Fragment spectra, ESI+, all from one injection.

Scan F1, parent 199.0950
83.049 118 C5H7O+
87.044 135 C4H7O2+
93.057 132
93.070 349 C7H9+
94.065 339
95.049 999 C6H7O+
97.065 209 C6H9O+
99.044 198 C5H7O2+
107.049 569 C7H7O+ (loss of C3H8O3)
107.085 226 C8H11+ (loss of C2H4O4)
109.065 213 C7H9O+ (loss of C3H6O3)
111.080 243 C7H11O+ (loss of C3H4O3)
121.065 182 C8H9O+ (loss of C2H6O3)
123.044 260 C7H7O2+ (loss of C3H8O2)
123.080 397
126.091 197
129.055 217 C6H9O3+ (loss of C4H6O)
135.080 750
139.075 399 C8H11O2+ (loss of C2H4O2)
140.047 703 C7H8O3+•
153.091 407 C9H13O2+ (loss of CH2O2)
154.086 248
155.070 209 C8H11O3+ (loss of C2H4O)
163.075 356 C10H11O2+ (loss of 2 H2O)
170.081 196
181.050 124
181.086 416 C10H13O3+ (loss of H2O)
199.095 422 precursor
C10H15O4+; most likely C10H14O4 as [M+H]+. No structure assigned. Eluted at 1.1 min.

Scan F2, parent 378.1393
85.028 106 C4H5O2+
95.049 57 C6H7O+
97.028 44 C5H5O2+
123.044 154 C7H7O2+
127.039 32
137.060 30
140.047 464 C7H8O3+•
141.050 29
145.049 46 C6H9O4+
151.039 22
155.070 681 C8H11O3+
156.074 56
167.034 23
173.081 22
180.086 62 C6H14NO5+
181.049 93 C9H9O4+
181.084 29
199.060 999 C9H11O5+
200.063 93
Glucosyringic acid, COc1cc(C(=O)O)cc(OC)c1OC1OC(CO)C(O)C(O)C1O or a close isomer (C15H20O10, [M+NH4]+). Eluted at 1.0 min.
Chance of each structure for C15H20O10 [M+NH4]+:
Glucosyringic acid, COc1cc(C(=O)O)cc(OC)c1OC1OC(CO)C(O)C(O)C1O 0.40
Benzoic acid + 1O, 2MeO, O-Hex, COc1cc(C(=O)OC2OC(CO)C(O)C(O)C2O)cc(OC)c1O 0.12
something else 0.48

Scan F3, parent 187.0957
71.049 118 C4H7O+
79.054 111 C6H7+
81.070 464 C6H9+
83.049 76 C5H7O+
93.070 80 C7H9+ (loss of C2H6O4)
95.086 256 C7H11+ (loss of C2H4O4)
97.028 92 C5H5O2+ (loss of C4H10O2)
97.065 163 C6H9O+ (loss of C3H6O3)
99.044 77 C5H7O2+ (loss of C4H8O2)
99.080 121 C6H11O+ (loss of C3H4O3)
105.070 77 C8H9+ (loss of CH6O4)
107.049 100 C7H7O+ (loss of C2H8O3)
109.065 449 C7H9O+ (loss of C2H6O3)
111.080 89 C7H11O+ (loss of C2H4O3)
118.046 240
123.080 332
125.060 197 C7H9O2+ (loss of C2H6O2)
126.063 139
126.091 114
127.075 135 C7H11O2+ (loss of C2H4O2)
135.044 167 C8H7O2+ (loss of CH8O2)
140.143 93
141.091 394 C8H13O2+ (loss of CH2O2)
151.075 236 C9H11O2+ (loss of 2 H2O)
153.055 265 C8H9O3+ (loss of CH6O)
161.049 96
169.086 177 C9H13O3+ (loss of H2O)
171.065 999 C8H11O4+ (loss of CH4)
Ion formula C9H15O4+; adduct and structure open. Possibly formed in the source. Eluted at 1.0 min.

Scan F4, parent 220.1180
56.965 56
67.055 43 C5H7+
79.054 39
85.029 107 C4H5O2+
86.024 46
87.044 52 C4H7O2+
93.070 44 C7H9+
101.024 83 C4H5O3+
101.035 108
107.049 71 C7H7O+
121.065 247 C8H9O+ (loss of CH9NO4)
123.081 56
125.060 145 C7H9O2+ (loss of C2H9NO3)
129.030 47
131.002 36
133.017 49
139.075 187 C8H11O2+ (loss of CH7NO3)
141.091 65 C8H13O2+ (loss of CH5NO3)
143.070 317 C7H11O3+ (loss of C2H7NO2)
149.060 230 C9H9O2+ (loss of H9NO3)
167.070 303 C9H11O3+ (loss of 2 H2O + NH3)
168.074 40
185.081 999 C9H13O4+ (loss of H2O + NH3)
186.084 112
189.043 77
191.059 141
203.092 173 C9H15O5+ (loss of NH3)
209.069 35
C9H18NO5+; most likely C9H14O5 as [M+NH4]+. No structure assigned. Eluted at 0.7 min.
Chance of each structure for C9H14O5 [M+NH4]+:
3-hydroxy-4-(6-oxooxan-2-yl)butanoic acid, O=C(O)CC(O)CC1CCCC(=O)O1 0.04
4-oxononanedioic acid, O=C(O)CCCCC(=O)CCC(=O)O 0.04
O=C(O)CCC1CCC(CC(=O)O)O1 (in silico) 0.03
something else 0.89

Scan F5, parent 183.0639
67.055 115 C5H7+
71.049 101 C4H7O+
79.054 106 C6H7+
81.070 179 C6H9+
85.029 96 C4H5O2+ (loss of C5H6O2)
93.070 204 C7H9+ (loss of C2H2O4)
95.049 999 C6H7O+ (loss of C3H4O3)
95.086 270 C7H11+ (loss of C2O4)
97.065 233 C6H9O+ (loss of C3H2O3)
99.044 192 C5H7O2+ (loss of C4H4O2)
102.091 708
109.065 336 C7H9O+ (loss of C2H2O3)
109.101 97
113.964 383
119.086 179
123.044 434 C7H7O2+ (loss of C2H4O2)
123.080 540
125.024 104 C6H5O3+ (loss of C3H6O)
125.060 367 C7H9O2+ (loss of C2H2O2)
131.974 163
137.060 349 C8H9O2+ (loss of CH2O2)
137.096 257
147.081 209
155.070 104 C8H11O3+ (loss of CO)
165.053 195
165.091 490
167.045 110
183.065 283 precursor
Ion formula C9H11O4+; adduct and structure open. Eluted at 0.5 min.

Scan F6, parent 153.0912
55.018 24
56.965 21
57.034 21
59.050 999 C3H7O+ (loss of C6H6O)
60.053 48
79.054 25
81.070 27
93.070 31
95.049 104 C6H7O+ (loss of C3H6O)
105.039 89
107.049 21
107.086 32
109.065 40 C7H9O+ (loss of C2H4O)
111.044 39
111.080 213 C7H11O+ (loss of C2H2O)
112.039 114
117.091 81
125.060 24
135.080 21
135.102 29
153.091 78 precursor
Ion formula C9H13O2+; adduct and structure open. Eluted at 0.6 min.

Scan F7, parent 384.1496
57.034 46 C3H5O+
69.034 69 C4H5O+
73.029 122 C3H5O2+
85.028 182 C4H5O2+
97.028 538 C5H5O2+
98.032 31
115.039 231 C5H7O3+
127.039 70 C6H7O3+
139.039 26
140.068 59
157.050 999 C7H9O4+
158.053 82
181.084 44
185.042 33
217.071 222 C9H13O6+
218.074 23
225.110 51
227.126 98
C14H26NO11+; most likely C14H22O11 as [M+NH4]+. No structure assigned. Eluted at 1.1 min.

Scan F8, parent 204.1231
55.018 42 C3H3O+
81.070 342 C6H9+
95.086 94 C7H11+
97.065 98 C6H9O+
99.044 47 C5H7O2+
99.080 180 C6H11O+
101.035 42
101.060 51 C5H9O2+
109.065 407 C7H9O+ (loss of C2H9NO3)
111.044 74 C6H7O2+ (loss of C3H11NO2)
113.096 65 C7H13O+ (loss of C2H5NO3)
123.080 172
125.060 89 C7H9O2+ (loss of C2H9NO2)
125.096 52
126.063 52
127.075 322 C7H11O2+ (loss of C2H7NO2)
131.045 54
139.075 44 C8H11O2+ (loss of CH7NO2)
141.091 999 C8H13O2+ (loss of CH5NO2)
142.094 85
146.060 99
151.075 121 C9H11O2+ (loss of 2 H2O + NH3)
169.086 817 C9H13O3+ (loss of H2O + NH3)
170.089 92
186.085 46
187.097 354 C9H15O4+ (loss of NH3)
188.071 147
188.099 41
C9H18NO4+; most likely C9H14O4 as [M+NH4]+. No structure assigned. Eluted at 0.8 min.

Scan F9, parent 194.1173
58.066 124
59.050 64 C3H7O+
79.054 53 C6H7+
81.070 44 C6H9+
89.060 161
93.070 61 C7H9+
95.049 75 C6H7O+ (loss of C5H9NO)
105.070 56 C8H9+ (loss of C3H7NO2)
107.049 76 C7H7O+ (loss of C4H9NO)
107.085 89 C8H11+ (loss of C3H5NO2)
109.041 61
109.065 61 C7H9O+ (loss of C4H7NO)
118.046 154
119.086 38 C9H11+ (loss of C2H5NO2)
121.065 55 C8H9O+ (loss of C3H7NO)
131.086 38 C10H11+ (loss of CH5NO2)
135.044 462 C8H7O2+ (loss of C3H9N)
135.080 120
136.047 47
138.066 215
149.060 69 C9H9O2+ (loss of C2H7N)
149.096 96
153.054 47
153.091 39 C9H13O2+ (loss of C2H3N)
165.055 71
167.070 44
177.089 64
194.117 999 precursor
Ion formula C11H16NO2+; adduct and structure open. Eluted at 0.9 min.

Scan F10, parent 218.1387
69.070 90 C5H9+
71.050 42 C4H7O+
81.070 43 C6H9+
85.029 64 C4H5O2+
86.060 74 C4H8NO+
87.044 150 C4H7O2+
93.070 62 C7H9+
95.049 91 C6H7O+
97.029 40
97.065 52 C6H9O+
98.096 122 C6H12N+
99.044 66 C5H7O2+
104.071 164 C4H10NO2+
109.065 43 C7H9O+
111.080 133 C7H11O+
115.039 43 C5H7O3+
135.081 38
139.075 43 C8H11O2+ (loss of C2H9NO2)
144.102 68 C7H14NO2+ (loss of C3H6O2)
153.031 39
155.070 35
165.055 37
172.133 999 C9H18NO2+ (loss of CH2O2)
173.137 102
181.086 41
183.102 60 C10H15O3+ (loss of H2O + NH3)
189.044 68
218.139 54 precursor
Ion formula C10H20NO4+; adduct and structure open. Eluted at 0.8 min.

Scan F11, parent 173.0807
67.055 79 C5H7+
69.070 101 C5H9+
71.049 127 C4H7O+
79.054 75 C6H7+ (loss of C2H6O4)
81.070 544 C6H9+ (loss of C2H4O4)
85.029 69 C4H5O2+ (loss of C4H8O2)
85.065 106 C5H9O+ (loss of C3H4O3)
87.044 74 C4H7O2+ (loss of C4H6O2)
93.070 154 C7H9+ (loss of CH4O4)
95.049 82 C6H7O+ (loss of C2H6O3)
95.086 95 C7H11+ (loss of CH2O4)
97.065 899 C6H9O+ (loss of C2H4O3)
99.044 200 C5H7O2+ (loss of C3H6O2)
109.065 762 C7H9O+ (loss of CH2O2 + H2O)
110.068 64
111.044 272 C6H7O2+ (loss of C2H6O2)
111.080 206 C7H11O+ (loss of CH2O3)
113.060 167 C6H9O2+ (loss of C2H4O2)
117.038 54
127.075 380 C7H11O2+ (loss of CH2O2)
137.060 999 C8H9O2+ (loss of 2 H2O)
138.063 92
139.075 277
148.977 43
155.070 198 C8H11O3+ (loss of H2O)
155.107 122
157.086 191
173.081 125 precursor
Ion formula C8H13O4+; adduct and structure open. Eluted at 1.1 min.

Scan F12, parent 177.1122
55.018 23
71.049 28
81.070 63 C6H9+ (loss of C2H8O4)
95.086 75 C7H11+ (loss of CH6O4)
97.065 999 C6H9O+ (loss of C2H8O3)
98.068 69
113.060 98 C6H9O2+ (loss of C2H8O2)
123.080 88
141.055 146
141.091 691 C8H13O2+ (loss of 2 H2O)
142.094 71
150.055 48
159.065 93
C8H17O4+; most likely C8H16O4 as [M+H]+. No structure assigned. Eluted at 0.6 min.

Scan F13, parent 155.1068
67.055 323 C5H7+ (loss of C4H8O2)
69.070 104 C5H9+ (loss of C4H6O2)
71.049 320 C4H7O+ (loss of C5H8O)
79.054 134 C6H7+ (loss of C3H8O2)
81.070 448 C6H9+ (loss of C3H6O2)
82.065 145
85.065 253 C5H9O+ (loss of C4H6O)
86.060 278
91.054 111 C7H7+ (loss of C2H8O2)
93.070 271 C7H9+ (loss of C2H6O2)
95.049 649 C6H7O+ (loss of C3H8O)
95.086 550 C7H11+ (loss of C2H4O2)
97.065 901 C6H9O+ (loss of C3H6O)
98.060 706
99.044 529 C5H7O2+ (loss of C4H8)
109.065 559 C7H9O+ (loss of C2H6O)
109.101 322 C8H13+ (loss of CH2O2)
110.060 184
111.044 191 C6H7O2+ (loss of C3H8)
111.080 331 C7H11O+ (loss of C2H4O)
112.076 118
113.060 95 C6H9O2+ (loss of C3H6)
127.076 117 C7H11O2+ (loss of C2H4)
128.071 174
137.060 200
137.096 218 C9H13O+ (loss of H2O)
140.047 134
155.107 999 precursor
C9H15O2+; most likely C9H14O2 as [M+H]+. No structure assigned. Eluted at 0.9 min.

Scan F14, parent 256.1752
89.060 999 C4H9O2+
90.063 47
107.070 23
133.086 599
134.089 43
151.096 52 C6H15O4+
177.112 80 C8H17O4+ (loss of C2H9NO2)
195.123 38
239.149 516 C10H23O6+ (loss of NH3)
240.152 72
Best structure, with high confidence: pentaethylene glycol, OCCOCCOCCOCCOCCO (C10H22O6, [M+NH4]+). Eluted at 0.9 min.
Chance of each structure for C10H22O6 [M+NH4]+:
pentaethylene glycol, OCCOCCOCCOCCOCCO 0.91
something else 0.09

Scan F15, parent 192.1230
55.018 40 C3H3O+
59.050 127 C3H7O+
69.034 39
69.070 118 C5H9+
71.050 44 C4H7O+
83.086 57 C6H11+
86.060 311
87.044 255 C4H7O2+
89.060 70 C4H9O2+
93.070 67 C7H9+ (loss of CH9NO4)
95.049 40
97.065 273 C6H9O+ (loss of C2H9NO3)
99.044 148 C5H7O2+ (loss of C3H11NO2)
101.060 88 C5H9O2+ (loss of C3H9NO2)
111.044 40 C6H7O2+ (loss of C2H11NO2)
111.081 239 C7H11O+ (loss of CH7NO3)
113.060 49 C6H9O2+ (loss of C2H9NO2)
115.075 326 C6H11O2+ (loss of C2H7NO2)
127.075 90 C7H11O2+ (loss of CH7NO2)
129.055 286 C6H9O3+ (loss of C2H9NO)
129.091 77 C7H13O2+ (loss of CH5NO2)
133.065 38
139.075 693 C8H11O2+ (loss of 2 H2O + NH3)
140.079 74
147.080 39
157.086 999 C8H13O3+ (loss of H2O + NH3)
158.090 86
175.097 191 C8H15O4+ (loss of NH3)
Ion formula C8H18NO4+; adduct and structure open. Eluted at 0.5 min.

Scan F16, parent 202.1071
71.049 140 C4H7O+
85.029 101 C4H5O2+
86.060 765 C4H8NO+
87.044 133 C4H7O2+
93.070 80 C7H9+
95.049 132 C6H7O+
97.065 131 C6H9O+
98.060 195 C5H8NO+
99.044 999 C5H7O2+
101.023 97 C4H5O3+
104.071 232 C4H10NO2+ (loss of C5H6O2)
109.065 193 C7H9O+ (loss of C2H7NO3)
114.055 129 C5H8NO2+ (loss of C4H8O2)
121.065 225 C8H9O+ (loss of CH7NO3)
123.080 80
125.060 194 C7H9O2+ (loss of C2H7NO2)
137.060 80 C8H9O2+ (loss of CH7NO2)
138.091 97 C8H12NO+ (loss of CH2O2 + H2O)
139.075 186 C8H11O2+ (loss of CH5NO2)
143.070 139 C7H11O3+ (loss of C2H5NO)
149.060 159 C9H9O2+ (loss of 2 H2O + NH3)
155.070 147 C8H11O3+ (loss of CH5NO)
155.107 75
156.139 268
166.086 211 C9H12NO2+ (loss of 2 H2O)
167.070 178 C9H11O3+ (loss of H2O + NH3)
184.097 368 C9H14NO3+ (loss of H2O)
185.081 190 C9H13O4+ (loss of NH3)
Ion formula C9H16NO4+; adduct and structure open. Possibly formed in the source. Eluted at 0.7 min.

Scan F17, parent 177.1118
55.018 36
58.066 57
81.070 553 C6H9+ (loss of C2H8O4)
82.073 33
89.060 85 C4H9O2+ (loss of C4H8O2)
91.054 55 C7H7+ (loss of CH10O4)
95.049 70 C6H7O+ (loss of C2H10O3)
95.086 231 C7H11+ (loss of CH6O4)
97.065 984 C6H9O+ (loss of C2H8O3)
98.068 73
99.080 999 C6H11O+ (loss of C2H6O3)
100.084 72
105.070 57 C8H9+ (loss of H8O4)
107.085 104
118.046 97
119.049 144
122.060 47
123.080 244
128.951 69
131.086 77
132.081 50
136.076 134
141.091 927 C8H13O2+ (loss of 2 H2O)
142.095 113
146.961 46
149.096 43
150.055 418
159.102 63 C8H15O3+ (loss of H2O)
C8H17O4+; most likely C8H16O4 as [M+H]+. No structure assigned. Eluted at 1.0 min.

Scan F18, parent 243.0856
61.029 107 C2H5O2+
95.049 140 C6H7O+
97.065 60 C6H9O+
99.044 91 C5H7O2+
109.065 100 C7H9O+
123.044 182 C7H7O2+
123.080 62
129.055 92 C6H9O3+
133.028 99 C8H5O2+
137.060 182 C8H9O2+
140.047 695 C7H8O3+•
141.050 63
155.070 999 C8H11O3+ (loss of C3H4O3)
156.074 95
165.055 211 C9H9O3+ (loss of C2H6O3)
167.070 78 C9H11O3+ (loss of C2H4O3)
179.070 125 C10H11O3+ (loss of CH2O2 + H2O)
180.042 137 C9H8O4+•
181.050 708 C9H9O4+ (loss of C2H6O2)
182.053 73
182.154 175
193.049 291 C10H9O4+ (loss of CH6O2)
195.065 153 C10H11O4+ (loss of CH4O2)
197.081 88 C10H13O4+ (loss of CH2O2)
207.065 275 C11H11O4+ (loss of 2 H2O)
215.059 98
225.076 170 C11H13O5+ (loss of H2O)
243.086 131 precursor
C11H15O6+; most likely C11H14O6 as [M+H]+. No structure assigned. Eluted at 1.0 min.
Chance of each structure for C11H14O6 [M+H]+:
2,3-dihydroxy-1-(4-hydroxy-3,5-dimethoxyphenyl)propan-1-one, COc1cc(C(=O)C(O)CO)cc(OC)c1O 0.48
methyl 2-hydroxy-2-(4-hydroxy-3,5-dimethoxyphenyl)acetate, COC(=O)C(O)c1cc(OC)c(O)c(OC)c1 0.04
something else 0.48

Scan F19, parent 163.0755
55.055 36
56.965 49
57.034 41 C3H5O+
69.034 49 C4H5O+ (loss of C6H6O)
71.049 32
80.945 87
85.028 40
91.054 34
93.070 51 C7H9+ (loss of C3H2O2)
99.044 55 C5H7O2+ (loss of C5H4)
105.034 999 C7H5O+ (loss of C3H6O)
106.037 75
107.086 55 C8H11+ (loss of C2O2)
108.044 92
116.966 188
117.055 129
117.070 43 C9H9+ (loss of CH2O2)
121.065 40 C8H9O+ (loss of C2H2O)
127.075 72
135.080 127
136.076 286
138.986 30
139.982 512
140.982 47
144.025 31
146.060 35
153.031 51
163.075 380 precursor
Ion formula C10H11O2+; adduct and structure open. Eluted at 0.7 min.
Chance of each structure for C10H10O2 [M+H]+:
Benzoylacetone, CC(=O)CC(=O)c1ccccc1 0.14
Allyl benzoate, C=CCOC(=O)c1ccccc1 0.03
something else 0.83

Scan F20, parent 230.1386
61.040 68
72.081 313 C4H10N+
83.049 65 C5H7O+
86.096 311 C5H12N+
93.070 67 C7H9+
95.049 82 C6H7O+
95.085 70 C7H11+
97.065 597 C6H9O+
99.044 106 C5H7O2+
107.086 89 C8H11+
109.065 72 C7H9O+
111.044 89 C6H7O2+
111.080 105 C7H11O+
116.071 98 C5H10NO2+
123.080 85
125.060 109 C7H9O2+
135.080 63
139.040 66
139.075 129 C8H11O2+ (loss of C3H9NO2)
151.075 203 C9H11O2+ (loss of C2H9NO2)
153.091 87 C9H13O2+ (loss of C2H7NO2)
165.091 63 C10H13O2+ (loss of CH7NO2)
167.070 999 C9H11O3+ (loss of C2H9NO)
168.074 162
169.086 251 C9H13O3+ (loss of C2H7NO)
183.099 82
193.086 81
195.101 75 C11H15O3+ (loss of H2O + NH3)
Ion formula C11H20NO4+; adduct and structure open. Eluted at 0.8 min.
Chance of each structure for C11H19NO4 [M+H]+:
3-methyl-2-(5-oxohexanoylamino)butanoic acid, CC(=O)CCCC(=O)NC(C(=O)O)C(C)C 0.26
4-methyl-2-(4-oxopentanoylamino)pentanoic acid, CC(=O)CCC(=O)NC(CC(C)C)C(=O)O 0.04
CCC(C)C(=O)C(=O)NC(C(=O)O)C(C)C (in silico) 0.04
something else 0.66

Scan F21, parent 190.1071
59.050 23
79.054 20
81.070 149 C6H9+
91.054 22
93.070 60 C7H9+ (loss of CH7NO4)
97.065 26
99.044 63 C5H7O2+ (loss of C3H9NO2)
105.070 85
109.065 189 C7H9O+ (loss of CH7NO3)
111.044 112 C6H7O2+ (loss of C2H9NO2)
119.086 46
127.075 189 C7H11O2+ (loss of CH5NO2)
131.085 44
137.060 999 C8H9O2+ (loss of 2 H2O + NH3)
138.063 97
143.086 30
145.101 87
146.109 26
147.117 413
148.120 71
155.070 405 C8H11O3+ (loss of H2O + NH3)
156.074 42
156.093 78
167.977 28
171.117 166
172.120 32
173.081 981 C8H13O4+ (loss of NH3)
174.084 107
C8H16NO4+; most likely C8H12O4 as [M+NH4]+. No structure assigned. Eluted at 1.1 min.

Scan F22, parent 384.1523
57.034 44 C3H5O+
69.034 87 C4H5O+
73.029 88 C3H5O2+
85.029 230 C4H5O2+
97.028 678 C5H5O2+
99.044 21
115.039 428 C5H7O3+
127.039 66 C6H7O3+
140.068 67
157.050 999 C7H9O4+
158.053 61
175.060 84 C7H11O5+
211.060 20
217.071 186 C9H13O6+
252.073 391
C14H26NO11+; most likely C14H22O11 as [M+NH4]+. No structure assigned. Likely class: Organooxygen compounds. Eluted at 0.6 min.

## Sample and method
Source: Homo sapiens
Instrument: Q Exactive
Extract: ethanol-water (9:1)
Material: oral cavity swab
Time: day 5
Method: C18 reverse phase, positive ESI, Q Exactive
